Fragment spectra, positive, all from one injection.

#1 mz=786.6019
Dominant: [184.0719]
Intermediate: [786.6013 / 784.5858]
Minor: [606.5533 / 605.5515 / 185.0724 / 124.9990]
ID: PC 36:2, C44H84NO8P, [M+H]+; phosphatidylcholine by its class-specific fragments. Sum composition; the individual chains are not resolved. Elutes at 556 s.
Peak assignments: 786.6013 precursor | 184.0719 C5H15NO4P+

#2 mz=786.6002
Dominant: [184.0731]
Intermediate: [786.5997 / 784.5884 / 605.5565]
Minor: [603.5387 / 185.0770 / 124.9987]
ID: Lipid: PC 36:2 (C44H84NO8P, [M+H]+). Sum composition; the individual chains are not resolved. Elutes at 557 s.
Peak assignments: 786.5997 precursor | 605.5565 C36H78O4P+ | 184.0731 C5H15NO4P+

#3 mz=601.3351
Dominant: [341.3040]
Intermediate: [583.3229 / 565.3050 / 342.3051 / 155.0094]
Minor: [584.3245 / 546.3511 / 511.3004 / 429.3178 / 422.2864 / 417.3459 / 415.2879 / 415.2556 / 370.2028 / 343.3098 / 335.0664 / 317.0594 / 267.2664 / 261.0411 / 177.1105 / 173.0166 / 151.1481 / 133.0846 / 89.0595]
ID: [M+H]+ of LPI 18:0, C27H53O12P. Elutes at 559 s.
Peak assignments: 583.3229 C27H52O11P+ | 341.3040 C21H41O3+ | 267.2664 C18H35O+ | 177.1105 C8H17O4+ | 155.0094 C3H8O5P+ | 133.0846 C6H13O3+ | 89.0595 C4H9O2+

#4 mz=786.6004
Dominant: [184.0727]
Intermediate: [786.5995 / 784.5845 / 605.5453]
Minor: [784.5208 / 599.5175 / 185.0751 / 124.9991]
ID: phosphatidylcholine; PC 36:2; C44H84NO8P; [M+H]+. Only the total of carbons and double bonds is known. Elutes at 559 s.
Peak assignments: 786.5995 precursor | 605.5453 C39H73O4+ | 184.0727 C5H15NO4P+

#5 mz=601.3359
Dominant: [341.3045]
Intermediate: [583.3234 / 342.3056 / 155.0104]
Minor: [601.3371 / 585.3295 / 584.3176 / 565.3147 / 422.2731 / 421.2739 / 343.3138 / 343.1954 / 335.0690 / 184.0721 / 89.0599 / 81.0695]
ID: [M+H]+ of LPI 18:0, C27H53O12P. Elutes at 561 s.
Peak assignments: 601.3371 precursor | 583.3234 C27H52O11P+ | 341.3045 C21H41O3+ | 155.0104 C3H8O5P+

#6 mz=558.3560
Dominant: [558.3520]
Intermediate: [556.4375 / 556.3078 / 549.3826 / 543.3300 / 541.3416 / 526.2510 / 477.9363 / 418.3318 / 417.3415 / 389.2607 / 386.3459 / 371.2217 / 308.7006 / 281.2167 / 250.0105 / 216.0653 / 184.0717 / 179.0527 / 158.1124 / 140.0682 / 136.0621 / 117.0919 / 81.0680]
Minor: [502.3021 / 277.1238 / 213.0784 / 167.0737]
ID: No annotation. Elutes at 561 s.

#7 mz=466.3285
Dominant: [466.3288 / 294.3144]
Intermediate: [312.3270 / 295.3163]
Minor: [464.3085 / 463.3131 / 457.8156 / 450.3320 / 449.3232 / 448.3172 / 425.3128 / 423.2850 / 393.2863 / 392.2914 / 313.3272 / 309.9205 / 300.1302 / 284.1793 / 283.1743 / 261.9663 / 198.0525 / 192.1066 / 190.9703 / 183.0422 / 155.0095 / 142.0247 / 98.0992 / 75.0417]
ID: C23H49NO6P+; most likely C23H48NO6P as [M+H]+. No structure assigned. Class: Glycerophospholipids. Elutes at 562 s.
Candidates for C23H48NO6P [M+H]+, with the chance of each: CCCCCCCCC=CCCCCCCCCNCCOP(=O)(O)OCC(O)CO (in silico): 0.09 | something else: 0.91
Peak assignments: 466.3288 precursor | 448.3172 C23H47NO5P+ | 423.2850 C21H44O6P+ | 392.2914 C20H43NO4P+ | 294.3144 C20H40N+ | 155.0095 C3H8O5P+ | 142.0247 C2H9NO4P+

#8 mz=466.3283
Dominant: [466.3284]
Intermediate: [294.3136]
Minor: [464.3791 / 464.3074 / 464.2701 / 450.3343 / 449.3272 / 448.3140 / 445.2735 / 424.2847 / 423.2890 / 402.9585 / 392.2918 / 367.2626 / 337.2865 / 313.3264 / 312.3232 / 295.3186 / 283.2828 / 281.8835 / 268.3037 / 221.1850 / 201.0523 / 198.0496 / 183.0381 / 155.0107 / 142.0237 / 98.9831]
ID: C23H49NO6P+; most likely C23H48NO6P as [M+H]+. No structure assigned. Class: Glycerophospholipids. Elutes at 564 s.
Candidates for C23H48NO6P [M+H]+, with the chance of each: CCCCCCCCC=CCCCCCCCCNCCOP(=O)(O)OCC(O)CO (in silico): 0.09 | something else: 0.91
Peak assignments: 466.3284 precursor | 448.3140 C23H47NO5P+ | 392.2918 C20H43NO4P+ | 337.2865 C18H42O3P+ | 312.3232 C20H42NO+ | 294.3136 C20H40N+

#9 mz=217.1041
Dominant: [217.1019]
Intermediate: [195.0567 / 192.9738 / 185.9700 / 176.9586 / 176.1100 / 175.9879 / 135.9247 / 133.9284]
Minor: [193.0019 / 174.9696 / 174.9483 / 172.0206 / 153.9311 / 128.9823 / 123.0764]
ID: No confident match or formula. Elutes at 569 s.

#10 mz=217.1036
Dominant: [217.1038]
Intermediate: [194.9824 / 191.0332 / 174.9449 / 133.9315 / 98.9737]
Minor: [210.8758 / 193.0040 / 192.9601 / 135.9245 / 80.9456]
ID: Not annotated. Elutes at 570 s.

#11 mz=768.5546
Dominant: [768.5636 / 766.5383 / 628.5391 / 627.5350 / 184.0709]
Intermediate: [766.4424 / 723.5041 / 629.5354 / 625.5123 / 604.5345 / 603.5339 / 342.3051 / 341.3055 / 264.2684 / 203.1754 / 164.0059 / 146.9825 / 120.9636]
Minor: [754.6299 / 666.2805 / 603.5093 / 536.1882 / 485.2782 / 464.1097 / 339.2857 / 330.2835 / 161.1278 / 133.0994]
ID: Composition C43H79NO8P+; not identified further. Class: Glycerophospholipids. Elutes at 575 s.
Peak assignments: 628.5391 C37H75NO4P+ | 627.5350 C41H71O4+ | 604.5345 C35H75NO4P+ | 339.2857 C21H39O3+ | 264.2684 C18H34N+ | 184.0709 C5H15NO4P+ | 146.9825 C4H4O4P+ | 133.0994 C10H13+

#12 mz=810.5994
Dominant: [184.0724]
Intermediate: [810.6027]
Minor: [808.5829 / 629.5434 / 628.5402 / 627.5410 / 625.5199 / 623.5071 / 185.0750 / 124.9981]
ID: [M+H]+ of PC 38:4, C46H84NO8P (rule-based lipid annotation). Only the total of carbons and double bonds is known. Elutes at 577 s.
Peak assignments: 810.6027 precursor | 627.5410 C38H76O4P+ | 184.0724 C5H15NO4P+ | 124.9981 C2H6O4P+

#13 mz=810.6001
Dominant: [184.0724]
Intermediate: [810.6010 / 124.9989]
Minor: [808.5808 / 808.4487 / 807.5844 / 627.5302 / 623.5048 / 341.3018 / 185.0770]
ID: Fragments are those of a phosphatidylcholine. Mass fits PC 38:4, C46H84NO8P, as [M+H]+. Sum composition; the individual chains are not resolved. Elutes at 578 s.
Peak assignments: 810.6010 precursor | 184.0724 C5H15NO4P+ | 124.9989 C2H6O4P+

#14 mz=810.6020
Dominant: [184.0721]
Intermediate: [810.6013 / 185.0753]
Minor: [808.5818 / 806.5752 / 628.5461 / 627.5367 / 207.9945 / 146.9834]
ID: C46H85NO8P+; most likely C46H84NO8P as [M+H]+. No structure assigned. Class: Glycerophospholipids. Elutes at 579 s.
Peak assignments: 810.6013 precursor | 184.0721 C5H15NO4P+

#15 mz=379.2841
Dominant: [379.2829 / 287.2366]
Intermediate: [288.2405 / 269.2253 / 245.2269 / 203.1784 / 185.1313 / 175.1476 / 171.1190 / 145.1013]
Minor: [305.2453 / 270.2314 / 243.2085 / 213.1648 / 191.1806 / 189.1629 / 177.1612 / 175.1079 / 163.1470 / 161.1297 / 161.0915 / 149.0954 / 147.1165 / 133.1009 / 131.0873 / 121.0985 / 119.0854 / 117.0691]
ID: Composition C23H39O4+; not identified further. Elutes at 588 s.
Peak assignments: 379.2829 precursor | 305.2453 C20H33O2+ | 287.2366 C20H31O+ | 269.2253 C20H29+ | 245.2269 C18H29+ | 243.2085 C18H27+ | 203.1784 C15H23+ | 189.1629 C14H21+ | 185.1313 C14H17+ | 175.1476 C13H19+ | 163.1470 C12H19+ | 149.0954 C10H13O+ | 147.1165 C11H15+ | 145.1013 C11H13+ | 133.1009 C10H13+ | 119.0854 C9H11+ | 117.0691 C9H9+

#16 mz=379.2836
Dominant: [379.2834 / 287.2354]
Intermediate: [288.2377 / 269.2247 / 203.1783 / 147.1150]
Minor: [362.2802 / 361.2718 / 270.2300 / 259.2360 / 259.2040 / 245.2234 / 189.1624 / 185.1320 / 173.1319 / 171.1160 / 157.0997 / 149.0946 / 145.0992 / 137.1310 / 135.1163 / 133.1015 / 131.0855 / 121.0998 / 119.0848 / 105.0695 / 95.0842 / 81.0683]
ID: Composition C23H39O4+; not identified further. Class: Glycerolipids. Elutes at 589 s.
Peak assignments: 379.2834 precursor | 361.2718 C23H37O3+ | 287.2354 C20H31O+ | 269.2247 C20H29+ | 259.2040 C18H27O+ | 245.2234 C18H29+ | 203.1783 C15H23+ | 189.1624 C14H21+ | 185.1320 C14H17+ | 173.1319 C13H17+ | 171.1160 C13H15+ | 157.0997 C12H13+ | 149.0946 C10H13O+ | 147.1150 C11H15+ | 145.0992 C11H13+ | 137.1310 C10H17+ | 135.1163 C10H15+ | 133.1015 C10H13+ | 131.0855 C10H11+ | 121.0998 C9H13+ | 119.0848 C9H11+ | 105.0695 C8H9+ | 95.0842 C7H11+ | 81.0683 C6H9+

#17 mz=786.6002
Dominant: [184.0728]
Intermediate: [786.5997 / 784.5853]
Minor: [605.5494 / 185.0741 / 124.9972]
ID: [M+H]+ of PC 36:2, C44H84NO8P (rule-based lipid annotation). Only the total of carbons and double bonds is known. Elutes at 593 s.
Peak assignments: 786.5997 precursor | 184.0728 C5H15NO4P+

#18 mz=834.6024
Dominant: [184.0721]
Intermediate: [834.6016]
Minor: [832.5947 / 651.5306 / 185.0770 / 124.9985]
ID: PC 40:6, C48H84NO8P, [M+H]+; phosphatidylcholine by its class-specific fragments. Elutes at 596 s.
Peak assignments: 834.6016 precursor | 184.0721 C5H15NO4P+

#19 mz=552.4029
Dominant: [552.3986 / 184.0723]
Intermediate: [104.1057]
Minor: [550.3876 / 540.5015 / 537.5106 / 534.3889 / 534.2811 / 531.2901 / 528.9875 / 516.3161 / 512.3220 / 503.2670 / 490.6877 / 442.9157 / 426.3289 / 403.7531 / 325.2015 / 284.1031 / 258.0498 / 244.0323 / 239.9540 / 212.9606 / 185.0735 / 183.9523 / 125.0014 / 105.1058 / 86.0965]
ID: lysophosphatidylcholine; LPC 20:0; C28H58NO7P; [M+H]+. Elutes at 603 s.
Peak assignments: 552.3986 precursor | 184.0723 C5H15NO4P+ | 104.1057 C5H14NO+ | 86.0965 C5H12N+

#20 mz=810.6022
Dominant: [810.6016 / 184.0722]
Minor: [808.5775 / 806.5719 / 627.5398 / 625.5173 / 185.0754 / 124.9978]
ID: [M+H]+ of PC 38:4, C46H84NO8P (rule-based lipid annotation). Only the total of carbons and double bonds is known. Elutes at 607 s.
Peak assignments: 810.6016 precursor | 184.0722 C5H15NO4P+

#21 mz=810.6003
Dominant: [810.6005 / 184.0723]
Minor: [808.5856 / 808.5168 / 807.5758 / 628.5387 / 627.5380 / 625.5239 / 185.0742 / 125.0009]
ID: PC 38:4, C46H84NO8P, [M+H]+; phosphatidylcholine by its class-specific fragments. Elutes at 608 s.
Peak assignments: 810.6005 precursor | 184.0723 C5H15NO4P+

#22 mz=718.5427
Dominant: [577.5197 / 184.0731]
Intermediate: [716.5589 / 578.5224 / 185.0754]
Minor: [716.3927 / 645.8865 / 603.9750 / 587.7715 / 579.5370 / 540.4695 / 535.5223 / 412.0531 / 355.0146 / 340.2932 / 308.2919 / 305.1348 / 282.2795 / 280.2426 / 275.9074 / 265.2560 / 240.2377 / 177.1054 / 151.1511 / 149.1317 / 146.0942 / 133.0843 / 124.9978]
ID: Composition C39H77NO8P+; not identified further. Class: Glycerophospholipids. Elutes at 610 s.
Peak assignments: 577.5197 C37H69O4+ | 184.0731 C5H15NO4P+ | 124.9978 C2H6O4P+

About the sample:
Species: Mus musculus
Acquired on: maXis
Sample: health: autism spectrum disorder model
Title: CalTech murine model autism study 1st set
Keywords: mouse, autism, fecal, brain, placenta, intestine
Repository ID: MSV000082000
